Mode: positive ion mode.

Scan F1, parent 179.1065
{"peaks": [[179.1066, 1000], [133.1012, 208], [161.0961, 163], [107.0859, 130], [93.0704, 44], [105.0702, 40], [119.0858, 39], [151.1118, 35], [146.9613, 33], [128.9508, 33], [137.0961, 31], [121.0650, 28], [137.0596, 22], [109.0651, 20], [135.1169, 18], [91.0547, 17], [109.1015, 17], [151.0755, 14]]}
Composition C11H15O2+; not identified further. Estimated probability 1.00. RT = 4.4 min.
Assigned peaks: m/z 91.0547 C7H7+ (C4H8O2 lost); m/z 93.0704 C7H9+ (C4H6O2 lost); m/z 105.0702 C8H9+ (C3H6O2 lost); m/z 107.0859 C8H11+ (C3H4O2 lost); m/z 109.0651 C7H9O+ (C4H6O lost); m/z 109.1015 C8H13+ (C3H2O2 lost); m/z 119.0858 C9H11+ (C2H4O2 lost); m/z 121.0650 C8H9O+ (C3H6O lost); m/z 133.1012 C10H13+ (CH2O2 lost); m/z 135.1169 C10H15+ (CO2 lost); m/z 137.0596 C8H9O2+ (C3H6 lost); m/z 137.0961 C9H13O+ (C2H2O lost); m/z 151.0755 C9H11O2+ (C2H4 lost); m/z 151.1118 C10H15O+ (CO lost); m/z 161.0961 C11H13O+ (H2O lost); m/z 179.1066 C11H15O2+ (precursor)

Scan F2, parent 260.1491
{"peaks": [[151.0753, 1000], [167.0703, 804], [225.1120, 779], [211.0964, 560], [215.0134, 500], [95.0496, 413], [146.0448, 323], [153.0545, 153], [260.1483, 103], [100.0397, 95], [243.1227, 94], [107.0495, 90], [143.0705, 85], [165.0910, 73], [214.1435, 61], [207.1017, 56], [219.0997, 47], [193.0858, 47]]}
Composition C12H22NO5+; not identified further. Estimated probability 1.00. RT = 4.4 min.
Assigned peaks: m/z 95.0496 C6H7O+; m/z 107.0495 C7H7O+; m/z 143.0705 C7H11O3+; m/z 151.0753 C9H11O2+; m/z 165.0910 C10H13O2+ (C2H9NO3 lost); m/z 167.0703 C9H11O3+ (C3H11NO2 lost); m/z 193.0858 C11H13O3+ (CH9NO2 lost); m/z 207.1017 C12H15O3+ (2 H2O + NH3 lost); m/z 211.0964 C11H15O4+ (CH7NO lost); m/z 214.1435 C11H20NO3+ (CH2O2 lost); m/z 225.1120 C12H17O4+ (H2O + NH3 lost); m/z 243.1227 C12H19O5+ (NH3 lost); m/z 260.1483 C12H22NO5+ (precursor)

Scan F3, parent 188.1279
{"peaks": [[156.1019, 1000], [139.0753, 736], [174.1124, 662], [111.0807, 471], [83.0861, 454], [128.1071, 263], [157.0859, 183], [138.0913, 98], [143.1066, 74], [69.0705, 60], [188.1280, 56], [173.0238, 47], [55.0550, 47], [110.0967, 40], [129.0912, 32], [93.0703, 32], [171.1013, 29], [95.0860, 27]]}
Likely formula C9H17NO3 ([M+H]+, ion C9H18NO3+). Likely class: Fatty Acyls. Estimated probability 0.93. RT = 4.3 min.
Candidates for C9H17NO3 [M+H]+, with the chance of each: methyl 8-amino-8-oxooctanoate, COC(=O)CCCCCCC(N)=O, p=0.23; 9-amino-9-oxononanoic acid, NC(=O)CCCCCCCC(=O)O, p=0.04; other, p=0.73
Assigned peaks: m/z 55.0550 C4H7+; m/z 69.0705 C5H9+; m/z 83.0861 C6H11+; m/z 111.0807 C7H11O+ (C2H7NO2 lost); m/z 128.1071 C7H14NO+ (C2H4O2 lost); m/z 138.0913 C8H12NO+ (CH6O2 lost); m/z 139.0753 C8H11O2+ (CH7NO lost); m/z 143.1066 C8H15O2+ (CH3NO lost); m/z 156.1019 C8H14NO2+ (CH4O lost); m/z 157.0859 C8H13O3+ (CH5N lost); m/z 174.1124 C8H16NO3+ (CH2 lost); m/z 188.1280 C9H18NO3+ (precursor)

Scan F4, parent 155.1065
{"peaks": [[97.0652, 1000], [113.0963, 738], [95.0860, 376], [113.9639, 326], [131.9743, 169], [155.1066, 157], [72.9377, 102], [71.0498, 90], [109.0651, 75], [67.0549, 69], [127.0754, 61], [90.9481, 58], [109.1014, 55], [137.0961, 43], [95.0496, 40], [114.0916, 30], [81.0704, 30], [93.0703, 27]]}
Composition C9H15O2+; not identified further. Estimated probability 1.00. RT = 4.3 min.
Assigned peaks: m/z 67.0549 C5H7+ (C4H8O2 lost); m/z 71.0498 C4H7O+ (C5H8O lost); m/z 95.0860 C7H11+ (C2H4O2 lost); m/z 97.0652 C6H9O+ (C3H6O lost); m/z 109.0651 C7H9O+ (C2H6O lost); m/z 109.1014 C8H13+ (CH2O2 lost); m/z 113.0963 C7H13O+ (C2H2O lost); m/z 127.0754 C7H11O2+ (C2H4 lost); m/z 137.0961 C9H13O+ (H2O lost); m/z 155.1066 C9H15O2+ (precursor)

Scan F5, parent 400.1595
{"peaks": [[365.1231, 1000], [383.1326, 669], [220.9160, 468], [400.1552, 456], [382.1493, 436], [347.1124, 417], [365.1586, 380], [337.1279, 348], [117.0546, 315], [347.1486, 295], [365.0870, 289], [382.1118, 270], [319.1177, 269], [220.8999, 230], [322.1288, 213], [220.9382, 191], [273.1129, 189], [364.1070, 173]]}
Composition C18H26NO9+; not identified further. Estimated probability 0.97. RT = 4.2 min.
Assigned peaks: m/z 117.0546 C5H9O3+; m/z 273.1129 C16H17O4+; m/z 319.1177 C17H19O6+ (CH7NO3 lost); m/z 322.1288 C16H20NO6+ (C2H6O3 lost); m/z 337.1279 C17H21O7+ (CH5NO2 lost); m/z 347.1124 C18H19O7+ (2 H2O + NH3 lost); m/z 365.1231 C18H21O8+ (H2O + NH3 lost); m/z 382.1493 C18H24NO8+ (H2O lost)

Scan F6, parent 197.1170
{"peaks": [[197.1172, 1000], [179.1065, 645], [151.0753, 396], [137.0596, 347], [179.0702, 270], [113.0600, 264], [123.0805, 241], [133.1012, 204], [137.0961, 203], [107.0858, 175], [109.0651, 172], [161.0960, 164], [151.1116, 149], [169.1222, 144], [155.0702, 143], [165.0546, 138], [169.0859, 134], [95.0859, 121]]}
Composition C11H17O3+; not identified further. Estimated probability 1.00. RT = 4.3 min.
Assigned peaks: m/z 95.0859 C7H11+; m/z 107.0858 C8H11+ (C3H6O3 lost); m/z 109.0651 C7H9O+ (C4H8O2 lost); m/z 113.0600 C6H9O2+ (C5H8O lost); m/z 123.0805 C8H11O+ (C3H6O2 lost); m/z 133.1012 C10H13+ (CH2O2 + H2O lost); m/z 137.0596 C8H9O2+ (C3H8O lost); m/z 137.0961 C9H13O+ (C2H4O2 lost); m/z 151.0753 C9H11O2+ (C2H6O lost); m/z 151.1116 C10H15O+ (CH2O2 lost); m/z 155.0702 C8H11O3+ (C3H6 lost); m/z 161.0960 C11H13O+ (2 H2O lost); m/z 169.0859 C9H13O3+ (C2H4 lost); m/z 169.1222 C10H17O2+ (CO lost); m/z 179.1065 C11H15O2+ (H2O lost); m/z 197.1172 C11H17O3+ (precursor)

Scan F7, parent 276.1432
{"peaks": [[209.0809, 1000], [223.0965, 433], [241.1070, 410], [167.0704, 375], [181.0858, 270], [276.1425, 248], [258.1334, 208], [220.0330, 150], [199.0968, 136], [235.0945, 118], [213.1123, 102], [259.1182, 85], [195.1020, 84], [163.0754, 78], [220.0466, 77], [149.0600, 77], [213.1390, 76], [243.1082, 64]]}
Composition C12H22NO6+; not identified further. Estimated probability 1.00. RT = 4.4 min.
Assigned peaks: m/z 149.0600 C9H9O2+; m/z 163.0754 C10H11O2+; m/z 167.0704 C9H11O3+; m/z 181.0858 C10H13O3+ (C2H9NO3 lost); m/z 195.1020 C11H15O3+ (CH7NO3 lost); m/z 199.0968 C10H15O4+ (C2H7NO2 lost); m/z 209.0809 C11H13O4+ (CH9NO2 lost); m/z 213.1123 C11H17O4+ (CH5NO2 lost); m/z 223.0965 C12H15O4+ (2 H2O + NH3 lost); m/z 241.1070 C12H17O5+ (H2O + NH3 lost); m/z 258.1334 C12H20NO5+ (H2O lost); m/z 259.1182 C12H19O6+ (NH3 lost); m/z 276.1425 C12H22NO6+ (precursor)

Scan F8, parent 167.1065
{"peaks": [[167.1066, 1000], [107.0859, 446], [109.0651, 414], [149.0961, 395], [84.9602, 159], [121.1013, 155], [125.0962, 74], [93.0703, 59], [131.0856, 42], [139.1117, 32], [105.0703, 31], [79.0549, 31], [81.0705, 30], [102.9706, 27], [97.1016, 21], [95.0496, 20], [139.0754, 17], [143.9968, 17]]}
Composition C10H15O2+; not identified further. May be an in-source fragment. Estimated probability 1.00. RT = 4.4 min.
Assigned peaks: m/z 79.0549 C6H7+ (C4H8O2 lost); m/z 81.0705 C6H9+ (C4H6O2 lost); m/z 93.0703 C7H9+ (C3H6O2 lost); m/z 95.0496 C6H7O+ (C4H8O lost); m/z 97.1016 C7H13+ (C3H2O2 lost); m/z 105.0703 C8H9+ (C2H6O2 lost); m/z 107.0859 C8H11+ (C2H4O2 lost); m/z 109.0651 C7H9O+ (C3H6O lost); m/z 121.1013 C9H13+ (CH2O2 lost); m/z 125.0962 C8H13O+ (C2H2O lost); m/z 131.0856 C10H11+ (2 H2O lost); m/z 139.1117 C9H15O+ (CO lost); m/z 149.0961 C10H13O+ (H2O lost); m/z 167.1066 C10H15O2+ (precursor)

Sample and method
Source given for the study: environmental samples
Study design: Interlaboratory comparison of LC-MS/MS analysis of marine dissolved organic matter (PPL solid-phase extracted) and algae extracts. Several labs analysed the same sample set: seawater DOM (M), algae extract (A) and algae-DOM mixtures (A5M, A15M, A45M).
Material: algae extract 45% in marine DOM
Method: laboratory 8
Extract: PPL solid-phase extraction
Project: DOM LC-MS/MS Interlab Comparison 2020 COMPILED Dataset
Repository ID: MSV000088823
